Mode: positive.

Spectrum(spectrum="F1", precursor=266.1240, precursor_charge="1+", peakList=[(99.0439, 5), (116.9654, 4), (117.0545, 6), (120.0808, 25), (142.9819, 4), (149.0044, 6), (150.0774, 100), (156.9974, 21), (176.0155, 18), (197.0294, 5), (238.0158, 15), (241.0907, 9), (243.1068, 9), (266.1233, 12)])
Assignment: Ion C11H16N5O3+, likely [M+H]+ of C11H15N5O3; structure open. (p = 0.97). tR 1.5 min.
Peaks: 99.0439 = C5H7O2+ loss of C6H9N5O | 117.0545 = C5H9O3+ loss of C6H7N5 | 120.0808 = C8H10N+ loss of C3H6N4O3 | 150.0774 = C6H8N5+ loss of C5H8O3 | 266.1233 = C11H16N5O3+ precursor
Ranked candidates for C11H15N5O3 [M+H]+: N6-Methyl-deoxyadenosine, CNc1ncnc2c1ncn2C1CC(O)C(CO)O1, p=0.18 | something else, p=0.82

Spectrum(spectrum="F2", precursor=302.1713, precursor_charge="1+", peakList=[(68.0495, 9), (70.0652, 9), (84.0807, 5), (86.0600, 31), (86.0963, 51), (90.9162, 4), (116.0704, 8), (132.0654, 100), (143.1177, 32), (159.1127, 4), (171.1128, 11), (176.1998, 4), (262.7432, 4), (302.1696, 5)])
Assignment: Ion C13H24N3O5+, likely [M+H]+ of C13H23N3O5; structure open. Class: Carboxylic acids and derivatives. (p = 0.98). tR 2.8 min.
Peaks: 68.0495 = C4H6N+ | 70.0652 = C4H8N+ | 84.0807 = C5H10N+ | 86.0600 = C4H8NO+ | 86.0963 = C5H12N+ | 116.0704 = C5H10NO2+ loss of C8H14N2O3 | 132.0654 = C5H10NO3+ loss of C8H14N2O2 | 143.1177 = C7H15N2O+ loss of C6H9NO4 | 159.1127 = C7H15N2O2+ loss of C6H9NO3 | 171.1128 = C8H15N2O2+ loss of C5H9NO3 | 302.1696 = C13H24N3O5+ precursor
Ranked candidates for C13H23N3O5 [M+H]+: CC(C)CC(NC(=O)CN)C(=O)N1CC(O)CC1C(=O)O, p=0.27 | CCC(C)C(NC(=O)CN)C(=O)N1CC(O)CC1C(=O)O (in silico), p=0.06 | something else, p=0.67

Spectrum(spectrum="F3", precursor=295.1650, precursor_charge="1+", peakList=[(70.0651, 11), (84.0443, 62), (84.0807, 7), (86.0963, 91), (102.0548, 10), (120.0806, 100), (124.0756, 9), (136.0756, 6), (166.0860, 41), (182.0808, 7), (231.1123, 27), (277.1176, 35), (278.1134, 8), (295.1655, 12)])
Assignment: Ion C15H23N2O4+, likely [M+H]+ of C15H22N2O4; structure open. Class: Carboxylic acids and derivatives. (p = 0.96). tR 3.1 min.
Peaks: 70.0651 = C4H8N+ | 84.0443 = C4H6NO+ | 84.0807 = C5H10N+ | 86.0963 = C5H12N+ | 102.0548 = C4H8NO2+ loss of C11H15NO2 | 120.0806 = C8H10N+ loss of C7H13NO4 | 124.0756 = C7H10NO+ loss of C8H13NO3 | 136.0756 = C8H10NO+ loss of C7H13NO3 | 166.0860 = C9H12NO2+ loss of C6H11NO2 | 182.0808 = C9H12NO3+ loss of C6H11NO | 231.1123 = C13H15N2O2+ loss of C2H8O2 | 295.1655 = C15H23N2O4+ precursor

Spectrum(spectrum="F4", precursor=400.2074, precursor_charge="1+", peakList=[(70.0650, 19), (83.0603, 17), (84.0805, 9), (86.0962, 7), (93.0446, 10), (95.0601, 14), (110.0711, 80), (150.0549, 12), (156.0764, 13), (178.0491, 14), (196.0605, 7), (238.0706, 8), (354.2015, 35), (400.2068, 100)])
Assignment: Tentative composition C18H30N3O7+. (p = 0.68). tR 3.4 min.
Peaks: 70.0650 = C4H8N+ | 83.0603 = C4H7N2+ | 84.0805 = C5H10N+ | 86.0962 = C5H12N+ | 93.0446 = C5H5N2+ | 95.0601 = C5H7N2+ | 110.0711 = C5H8N3+ | 150.0549 = C8H8NO2+ | 156.0764 = C6H10N3O2+ | 178.0491 = C9H8NO3+ | 196.0605 = C9H10NO4+ | 238.0706 = C11H12NO5+ loss of C7H18N2O2 | 354.2015 = C17H28N3O5+ loss of CH2O2 | 400.2068 = C18H30N3O7+ precursor

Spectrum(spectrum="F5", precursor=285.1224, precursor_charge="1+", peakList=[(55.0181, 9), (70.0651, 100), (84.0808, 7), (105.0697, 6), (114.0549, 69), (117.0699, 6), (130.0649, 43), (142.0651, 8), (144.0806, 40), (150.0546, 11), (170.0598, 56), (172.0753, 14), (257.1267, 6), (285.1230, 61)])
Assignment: The ion is C16H17N2O3+. Class: Carboxylic acids and derivatives. (p = 0.99). tR 3.8 min.
Peaks: 55.0181 = C3H3O+ | 70.0651 = C4H8N+ | 84.0808 = C5H10N+ | 105.0697 = C8H9+ loss of C8H8N2O3 | 114.0549 = C5H8NO2+ loss of C11H9NO | 117.0699 = C9H9+ loss of C7H8N2O3 | 130.0649 = C9H8N+ loss of C7H9NO3 | 142.0651 = C10H8N+ loss of C6H9NO3 | 144.0806 = C10H10N+ loss of C6H7NO3 | 150.0546 = C8H8NO2+ loss of C8H9NO | 170.0598 = C11H8NO+ loss of C5H9NO2 | 172.0753 = C11H10NO+ loss of C5H7NO2 | 285.1230 = C16H17N2O3+ precursor
Ranked candidates for C16H18N2O4 [M+H-H2O]+: O=C(O)C1CCCN1C(=O)C(O)Cc1c[nH]c2ccccc12 (in silico), p=0.13 | something else, p=0.87

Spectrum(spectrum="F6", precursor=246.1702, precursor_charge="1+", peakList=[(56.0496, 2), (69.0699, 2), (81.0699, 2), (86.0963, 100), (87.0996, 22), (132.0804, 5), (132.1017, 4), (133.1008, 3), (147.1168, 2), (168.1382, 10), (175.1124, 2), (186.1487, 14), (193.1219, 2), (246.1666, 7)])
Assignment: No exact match. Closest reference: H-Leu-Ile-OH, CCC(C)C(NC(=O)C(N)CC(C)C)C(=O)O ([M+H]+ 245.1860), shifted by +0.9840 (+O -HN). So [M+H]+ of C12H23NO4. The formula is firmer than the structure. tR 3.9 min.
Peaks: 69.0699 = C5H9+ loss of C7H15NO4 | 86.0963 = C5H12N+ loss of C7H12O4 | 132.1017 = C6H14NO2+ loss of C6H10O2 | 133.1008 = C10H13+ loss of C2H11NO4 | 186.1487 = C10H20NO2+ loss of C2H4O2

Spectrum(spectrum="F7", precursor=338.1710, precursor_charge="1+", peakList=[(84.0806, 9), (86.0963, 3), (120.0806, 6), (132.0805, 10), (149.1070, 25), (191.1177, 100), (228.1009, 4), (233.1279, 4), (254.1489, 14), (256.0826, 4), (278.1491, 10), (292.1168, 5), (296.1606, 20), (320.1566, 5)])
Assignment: The ion is C16H24N3O5+. Class: Carboxylic acids and derivatives. (p = 0.94). tR 3.9 min.
Peaks: 84.0806 = C5H10N+ | 120.0806 = C8H10N+ | 132.0805 = C9H10N+ | 149.1070 = C9H13N2+ loss of C7H11NO5 | 191.1177 = C11H15N2O+ loss of C5H9NO4 | 233.1279 = C13H17N2O2+ loss of C3H7NO3 | 254.1489 = C12H20N3O3+ loss of C4H4O2 | 278.1491 = C14H20N3O3+ loss of C2H4O2 | 292.1168 = C15H18NO5+ loss of CH6N2 | 296.1606 = C14H22N3O4+ loss of C2H2O

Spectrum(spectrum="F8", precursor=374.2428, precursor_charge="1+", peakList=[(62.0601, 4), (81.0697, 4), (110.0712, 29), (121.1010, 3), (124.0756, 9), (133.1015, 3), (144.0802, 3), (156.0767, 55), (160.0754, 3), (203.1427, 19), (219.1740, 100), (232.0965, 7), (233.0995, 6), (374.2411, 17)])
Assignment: Ion C21H32N3O3+, likely [M+H]+ of C21H31N3O3; structure open. Class: Carboxylic acids and derivatives. (p = 0.93). tR 4.9 min.
Peaks: 62.0601 = C2H8NO+ | 110.0712 = C5H8N3+ | 124.0756 = C7H10NO+ | 156.0767 = C6H10N3O2+ | 203.1427 = C14H19O+ loss of C7H13N3O2 | 219.1740 = C15H23O+ loss of C6H9N3O2 | 232.0965 = C13H14NO3+ loss of C8H18N2 | 374.2411 = C21H32N3O3+ precursor
Ranked candidates for C21H31N3O3 [M+H]+: CC(C)(C)c1cc(CNC(Cc2cnc[nH]2)C(=O)O)cc(C(C)(C)C)c1O (in silico), p=0.20 | something else, p=0.80

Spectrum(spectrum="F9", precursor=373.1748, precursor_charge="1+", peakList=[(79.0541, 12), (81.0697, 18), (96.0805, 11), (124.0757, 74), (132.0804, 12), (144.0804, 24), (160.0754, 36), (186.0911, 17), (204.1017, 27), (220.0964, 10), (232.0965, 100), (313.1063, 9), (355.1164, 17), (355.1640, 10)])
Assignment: Formula only (level 4): C20H24N2O5, [M+H]+. tR 4.9 min.
Peaks: 79.0541 = C6H7+ | 81.0697 = C6H9+ | 96.0805 = C6H10N+ | 124.0757 = C7H10NO+ | 132.0804 = C9H10N+ | 144.0804 = C10H10N+ | 160.0754 = C10H10NO+ | 186.0911 = C12H12NO+ loss of C8H13NO4 | 204.1017 = C12H14NO2+ loss of C8H11NO3 | 220.0964 = C12H14NO3+ loss of C8H11NO2 | 232.0965 = C13H14NO3+ loss of C7H11NO2 | 313.1063 = C18H17O5+ loss of C2H8N2 | 355.1640 = C20H23N2O4+ loss of H2O

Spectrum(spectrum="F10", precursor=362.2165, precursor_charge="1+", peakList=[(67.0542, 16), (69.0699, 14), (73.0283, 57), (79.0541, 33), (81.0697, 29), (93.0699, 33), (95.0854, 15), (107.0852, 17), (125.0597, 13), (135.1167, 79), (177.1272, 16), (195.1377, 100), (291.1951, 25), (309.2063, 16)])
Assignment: Ion C17H32NO7+, likely [M+NH4]+ of C17H28O7; structure open. (p = 0.98). tR 4.9 min.
Peaks: 67.0542 = C5H7+ | 69.0699 = C5H9+ | 73.0283 = C3H5O2+ | 79.0541 = C6H7+ | 81.0697 = C6H9+ | 93.0699 = C7H9+ | 95.0854 = C7H11+ | 107.0852 = C8H11+ | 125.0597 = C7H9O2+ | 135.1167 = C10H15+ | 177.1272 = C12H17O+ loss of C5H15NO6 | 195.1377 = C12H19O2+ loss of C5H13NO5
Ranked candidates for C17H28O7 [M+NH4]+: CCC=CCC1C(CC(=O)O)CCC1OC1OCC(O)C(O)C1O (in silico), p=0.12 | something else, p=0.88

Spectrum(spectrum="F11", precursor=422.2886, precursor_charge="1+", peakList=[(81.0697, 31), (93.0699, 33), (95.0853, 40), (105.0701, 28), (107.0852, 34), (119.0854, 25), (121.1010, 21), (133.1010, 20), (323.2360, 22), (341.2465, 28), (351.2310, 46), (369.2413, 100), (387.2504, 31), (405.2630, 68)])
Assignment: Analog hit: 12-Ketolithocholic acid | CC(CCC(=O)O)C1CCC2C3CCC4CC(O)CCC4(C)C3CC(=O)C12C | [M+NH4]+ | delta +13.9793 | +O -H2. Likely C24H36O5, observed as [M+NH4]+. Most simply CH2 oxidized to a carbonyl, position undetermined. The formula is firmer than the structure. tR 6.1 min.
Peaks: 81.0697 = C6H9+ | 93.0699 = C7H9+ | 95.0853 = C7H11+ | 105.0701 = C8H9+ | 107.0852 = C8H11+ | 119.0854 = C9H11+ | 121.1010 = C9H13+ | 133.1010 = C10H13+ | 323.2360 = C23H31O+ loss of CH9NO4 | 351.2310 = C24H31O2+ loss of H9NO3 | 369.2413 = C24H33O3+ loss of 2 H2O + NH3 | 405.2630 = C24H37O5+ loss of NH3

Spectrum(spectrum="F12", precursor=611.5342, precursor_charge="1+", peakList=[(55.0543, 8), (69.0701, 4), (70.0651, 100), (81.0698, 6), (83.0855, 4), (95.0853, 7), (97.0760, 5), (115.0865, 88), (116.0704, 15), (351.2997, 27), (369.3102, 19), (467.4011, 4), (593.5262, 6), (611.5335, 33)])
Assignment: Ion C36H71N2O5+, likely [M+H]+ of C36H70N2O5; structure open. Class: Carboxylic acids and derivatives. (p = 0.96). tR 8.4 min.
Peaks: 55.0543 = C4H7+ | 69.0701 = C5H9+ | 70.0651 = C4H8N+ | 81.0698 = C6H9+ | 83.0855 = C6H11+ | 95.0853 = C7H11+ | 97.0760 = C5H9N2+ | 115.0865 = C5H11N2O+ | 116.0704 = C5H10NO2+ | 351.2997 = C21H39N2O2+ | 369.3102 = C21H41N2O3+ | 593.5262 = C36H69N2O4+ loss of H2O | 611.5335 = C36H71N2O5+ precursor
Ranked candidates for C36H70N2O5 [M+H]+: CCCCCCCCCCCCCC(CC(=O)NC(CCCN)C(=O)O)OC(=O)CCCCCCCCCCCC(C)C (in silico), p=0.08 | CC(C)CCCCCCCCCCCC(=O)OC(CCCCCCCCCCC(C)C)CC(=O)NC(CCCN)C(=O)O (in silico), p=0.03 | something else, p=0.89

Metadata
Sample origin: Mus musculus
Acquired on: Q Exactive
Study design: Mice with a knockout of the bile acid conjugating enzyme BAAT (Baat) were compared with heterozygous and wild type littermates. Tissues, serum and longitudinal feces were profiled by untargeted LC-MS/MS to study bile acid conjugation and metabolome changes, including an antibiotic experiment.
Genotype: heterozygous Baat knockout
Extract: 70% methanol
Material: feces
Dataset: BAAT knockout mouse metabolome
